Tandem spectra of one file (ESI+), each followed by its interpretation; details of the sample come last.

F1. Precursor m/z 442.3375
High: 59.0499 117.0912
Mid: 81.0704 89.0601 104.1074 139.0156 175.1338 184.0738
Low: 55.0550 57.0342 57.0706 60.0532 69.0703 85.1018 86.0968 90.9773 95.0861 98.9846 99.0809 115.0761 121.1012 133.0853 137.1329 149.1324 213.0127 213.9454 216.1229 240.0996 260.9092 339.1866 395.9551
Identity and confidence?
PPG (7), CC(O)COC(C)COC(C)COC(C)COC(C)COC(C)COC(C)CO or a close isomer (C21H44O8, [M+NH4]+). Likely class: Organooxygen compounds. Observed at 16.7 min.
Ranked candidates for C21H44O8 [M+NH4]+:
  33% PPG (7), CC(O)COC(C)COC(C)COC(C)COC(C)COC(C)COC(C)CO
  6% CC(O)COCC(C)OCC(C)OCC(C)OCC(C)OCC(C)OCC(C)O
  61% something else
Peaks:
  175.1338: C9H19O3+
  117.0912: C6H13O2+
  89.0601: C4H9O2+
  81.0704: C6H9+
  59.0499: C3H7O+

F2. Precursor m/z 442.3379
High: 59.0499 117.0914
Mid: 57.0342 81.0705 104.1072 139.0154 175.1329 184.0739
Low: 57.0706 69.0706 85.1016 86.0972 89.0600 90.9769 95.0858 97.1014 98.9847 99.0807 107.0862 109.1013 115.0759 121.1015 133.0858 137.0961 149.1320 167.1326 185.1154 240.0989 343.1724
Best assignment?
PPG (7), CC(O)COC(C)COC(C)COC(C)COC(C)COC(C)COC(C)CO or a close isomer (C21H44O8, [M+NH4]+). Likely class: Organooxygen compounds. Observed at 16.7 min.
Ranked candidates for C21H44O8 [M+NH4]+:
  33% PPG (7), CC(O)COC(C)COC(C)COC(C)COC(C)COC(C)COC(C)CO
  6% CC(O)COCC(C)OCC(C)OCC(C)OCC(C)OCC(C)OCC(C)O
  61% something else
Peaks:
  175.1329: C9H19O3+
  117.0914: C6H13O2+
  81.0705: C6H9+
  59.0499: C3H7O+
  57.0342: C3H5O+

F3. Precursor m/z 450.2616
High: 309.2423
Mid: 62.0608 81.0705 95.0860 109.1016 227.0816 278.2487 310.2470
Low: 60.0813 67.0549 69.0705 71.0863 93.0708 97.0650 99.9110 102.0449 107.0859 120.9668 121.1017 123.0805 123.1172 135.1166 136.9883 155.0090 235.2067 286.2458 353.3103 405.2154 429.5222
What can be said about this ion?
Level 3: LPE 16:2 | C21H40NO7P | [M+H]+. The chain is known only by its carbons and double bonds. Observed at 16.6 min.
Peaks:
  309.2423: C19H33O3+
  278.2487: C18H32NO+
  109.1016: C8H13+
  95.0860: C7H11+
  81.0705: C6H9+
  62.0608: C2H8NO+

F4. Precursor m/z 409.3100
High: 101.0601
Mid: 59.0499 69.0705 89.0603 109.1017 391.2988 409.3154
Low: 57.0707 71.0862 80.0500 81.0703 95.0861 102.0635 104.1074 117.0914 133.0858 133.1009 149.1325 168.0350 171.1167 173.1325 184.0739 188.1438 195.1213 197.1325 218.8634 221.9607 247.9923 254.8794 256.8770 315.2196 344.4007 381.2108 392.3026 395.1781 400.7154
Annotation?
Tentative composition C28H41O2+. Observed at 16.7 min.
Peaks:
  409.3154: C28H41O2+ (precursor)
  109.1017: C8H13+
  101.0601: C5H9O2+
  69.0705: C5H9+
  59.0499: C3H7O+

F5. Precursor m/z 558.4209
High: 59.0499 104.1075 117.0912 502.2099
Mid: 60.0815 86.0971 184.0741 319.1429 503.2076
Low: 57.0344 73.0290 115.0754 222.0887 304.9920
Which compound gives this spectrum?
The ion is C27H60NO10+. Likely class: Organooxygen compounds. Observed at 16.6 min.
Peaks:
  117.0912: C6H13O2+
  59.0499: C3H7O+
  57.0344: C3H5O+

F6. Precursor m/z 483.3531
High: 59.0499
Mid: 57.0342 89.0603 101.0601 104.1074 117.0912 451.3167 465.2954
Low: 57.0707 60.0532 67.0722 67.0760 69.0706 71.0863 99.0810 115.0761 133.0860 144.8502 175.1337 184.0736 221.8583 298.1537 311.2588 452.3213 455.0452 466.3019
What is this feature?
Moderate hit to PPG (8), CC(O)COC(C)COC(C)COC(C)COC(C)COC(C)COC(C)COC(C)CO; C24H50O9 as [M+H]+. The formula is firmer than the structure. Observed at 16.8 min.
Peaks:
  175.1337: C9H19O3+
  117.0912: C6H13O2+
  115.0761: C6H11O2+
  99.0810: C6H11O+
  59.0499: C3H7O+
  57.0342: C3H5O+

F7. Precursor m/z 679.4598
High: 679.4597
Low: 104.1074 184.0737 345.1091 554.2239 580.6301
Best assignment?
No confident match or formula. Observed at 16.8 min.

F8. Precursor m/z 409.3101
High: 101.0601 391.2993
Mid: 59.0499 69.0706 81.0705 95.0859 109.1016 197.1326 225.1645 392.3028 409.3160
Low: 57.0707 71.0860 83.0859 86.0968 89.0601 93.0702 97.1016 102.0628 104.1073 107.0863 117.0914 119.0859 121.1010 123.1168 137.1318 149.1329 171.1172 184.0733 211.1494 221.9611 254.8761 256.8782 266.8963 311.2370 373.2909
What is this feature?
Tentative composition C28H41O2+. Observed at 16.6 min.
Peaks:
  409.3160: C28H41O2+ (precursor)
  391.2993: C28H39O+ loss of H2O
  225.1645: C17H21+
  197.1326: C15H17+
  109.1016: C8H13+
  101.0601: C5H9O2+
  95.0859: C7H11+
  81.0705: C6H9+
  69.0706: C5H9+
  59.0499: C3H7O+

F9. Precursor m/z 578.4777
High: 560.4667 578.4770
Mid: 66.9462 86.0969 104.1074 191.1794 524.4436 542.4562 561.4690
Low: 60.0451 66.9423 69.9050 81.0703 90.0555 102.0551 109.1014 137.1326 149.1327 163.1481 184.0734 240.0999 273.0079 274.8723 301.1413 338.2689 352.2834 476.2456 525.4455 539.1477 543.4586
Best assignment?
Tentative composition C35H64NO5+. Observed at 16.8 min.
Ranked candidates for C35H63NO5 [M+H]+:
  7% 35-Amino-30,31,32,33,34-bacteriohopanepentol, CC(C(O)C(O)C(O)C(O)C(O)CN)C1CCC2(C)C1CCC1(C)C2CCC2C3(C)CCCC(C)(C)C3CCC21C
  4% CC1(C)CCCC2(C)C1CCC1(C)C2CCC2C3(C)CCC(C(CO)CC(O)C(O)C(O)C(O)CN)C3CCC21C
  89% something else
Peaks:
  578.4770: C35H64NO5+ (precursor)
  560.4667: C35H62NO4+ loss of H2O
  338.2689: C20H36NO3+
  191.1794: C14H23+
  163.1481: C12H19+
  149.1327: C11H17+
  137.1326: C10H17+
  109.1014: C8H13+
  104.1074: C5H14NO+
  102.0551: C4H8NO2+
  90.0555: C3H8NO2+
  86.0969: C5H12N+
  81.0703: C6H9+
  60.0451: C2H6NO+

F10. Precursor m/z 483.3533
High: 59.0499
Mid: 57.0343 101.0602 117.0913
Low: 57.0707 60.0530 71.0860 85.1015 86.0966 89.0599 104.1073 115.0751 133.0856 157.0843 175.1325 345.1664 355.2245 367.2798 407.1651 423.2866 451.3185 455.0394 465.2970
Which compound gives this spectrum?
C24H50O9, [M+H]+: PPG (8) or an isomer (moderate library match). CC(O)COC(C)COC(C)COC(C)COC(C)COC(C)COC(C)COC(C)CO. Class: Organic oxygen compounds > Organooxygen compounds. Observed at 16.6 min.
Peaks:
  175.1325: C9H19O3+
  117.0913: C6H13O2+
  115.0751: C6H11O2+
  59.0499: C3H7O+
  57.0343: C3H5O+

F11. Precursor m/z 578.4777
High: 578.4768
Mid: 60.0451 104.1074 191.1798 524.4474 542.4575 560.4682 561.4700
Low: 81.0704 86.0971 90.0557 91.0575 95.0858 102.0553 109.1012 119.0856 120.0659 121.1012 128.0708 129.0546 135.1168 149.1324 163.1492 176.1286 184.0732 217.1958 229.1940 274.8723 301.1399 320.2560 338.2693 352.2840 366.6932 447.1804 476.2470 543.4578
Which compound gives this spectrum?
Ion C35H64NO5+, likely [M+H]+ of C35H63NO5; structure open. Observed at 16.6 min.
Peaks:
  578.4768: C35H64NO5+ (precursor)
  560.4682: C35H62NO4+ loss of H2O
  542.4575: C35H60NO3+ loss of 2 H2O
  524.4474: C35H58NO2+ loss of 3 H2O
  338.2693: C20H36NO3+
  217.1958: C16H25+
  191.1798: C14H23+
  184.0732: C9H12O4+•
  176.1286: C8H18NO3+
  163.1492: C12H19+
  149.1324: C11H17+
  135.1168: C10H15+
  129.0546: C6H9O3+
  121.1012: C9H13+
  120.0659: C4H10NO3+
  119.0856: C9H11+
  109.1012: C8H13+
  104.1074: C5H14NO+
  102.0553: C4H8NO2+
  95.0858: C7H11+
  86.0971: C5H12N+
  81.0704: C6H9+
  60.0451: C2H6NO+

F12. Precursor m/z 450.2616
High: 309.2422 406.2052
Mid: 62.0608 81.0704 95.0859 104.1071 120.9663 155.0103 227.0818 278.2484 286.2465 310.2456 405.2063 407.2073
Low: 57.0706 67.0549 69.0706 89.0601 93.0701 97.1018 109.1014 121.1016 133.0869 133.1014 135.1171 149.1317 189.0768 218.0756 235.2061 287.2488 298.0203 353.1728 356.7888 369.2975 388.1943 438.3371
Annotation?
lysophosphatidylethanolamine; LPE 16:2; C21H40NO7P; [M+H]+. Double-bond position and branching are not determined. Observed at 16.8 min.
Peaks:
  405.2063: C19H34O7P+ loss of C2H7N
  309.2422: C19H33O3+
  278.2484: C18H32NO+
  155.0103: C3H8O5P+
  121.1016: C9H13+
  109.1014: C8H13+
  95.0859: C7H11+
  81.0704: C6H9+
  69.0706: C5H9+
  62.0608: C2H8NO+

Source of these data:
Organism or sample type: Bathymodiolus azoricus
Instrument: Q Exactive
Preparation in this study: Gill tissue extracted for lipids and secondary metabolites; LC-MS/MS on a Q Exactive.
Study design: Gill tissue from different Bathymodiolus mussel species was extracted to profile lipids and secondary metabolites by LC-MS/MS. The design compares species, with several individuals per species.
This injection: material: gill tissue
Dataset: Bathymodiolus comp
